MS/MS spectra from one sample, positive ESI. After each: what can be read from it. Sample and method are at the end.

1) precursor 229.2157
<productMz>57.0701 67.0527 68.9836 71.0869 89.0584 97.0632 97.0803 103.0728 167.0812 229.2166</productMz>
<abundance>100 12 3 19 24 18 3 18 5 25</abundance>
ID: C14H29O2+; most likely C14H28O2 as [M+H]+. No structure assigned. It comes off at 1065 s.
Candidates for C14H28O2 [M+H]+, with the chance of each: Dodecyl acetate, CCCCCCCCCCCCOC(C)=O: 0.18 | Methyl tridecanoate, CCCCCCCCCCCCC(=O)OC: 0.04 | Myristic acid, CCCCCCCCCCCCCC(=O)O: 0.03 | something else: 0.75
Assigned peaks: 229.2166: precursor | 57.0701: C4H9+

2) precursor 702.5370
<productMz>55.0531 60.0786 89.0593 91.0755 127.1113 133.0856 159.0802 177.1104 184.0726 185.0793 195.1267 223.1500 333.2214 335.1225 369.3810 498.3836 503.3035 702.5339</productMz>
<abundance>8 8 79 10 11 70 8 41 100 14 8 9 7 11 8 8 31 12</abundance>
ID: Level 4: C39H77NO7P+. It comes off at 1063 s.
Assigned peaks: 702.5339: precursor | 335.1225: C14H24O7P+ | 333.2214: C24H29O+ | 185.0793: C9H13O4+ | 184.0726: C5H15NO4P+ | 159.0802: C11H11O+ | 127.1113: C8H15O+ | 91.0755: C4H11O2+ | 55.0531: C4H7+

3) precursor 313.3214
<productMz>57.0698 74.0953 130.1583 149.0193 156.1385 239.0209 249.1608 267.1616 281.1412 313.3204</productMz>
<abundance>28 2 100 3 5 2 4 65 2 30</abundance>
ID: C19H41N2O+; most likely C19H40N2O as [M+H]+. No structure assigned. It comes off at 1066 s.
Candidates for C19H40N2O [M+H]+, with the chance of each: 1,1-dibutyl-3-decylurea, CCCCCCCCCCNC(=O)N(CCCC)CCCC: 0.28 | something else: 0.72
Assigned peaks: 313.3204: precursor | 156.1385: C9H18NO+ | 130.1583: C8H20N+ | 57.0698: C4H9+

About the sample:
Organism: Mus musculus
Mass spectrometer: 6545 Q-TOF LC/MS
Health: healthy
Treatment: untreated
Material: bronchoalveolar lavage fluid
Extract: chloroform-methanol-water (1:3:1)
Latitude and longitude as deposited: 40.00 N, 83.02 W
Title: Metadata upload MSV000089900 -GNPS - Untargeted metabolomics of mice BALF (treatment of ARDS with engineered EVs) (POSITIVE mode)
Tags: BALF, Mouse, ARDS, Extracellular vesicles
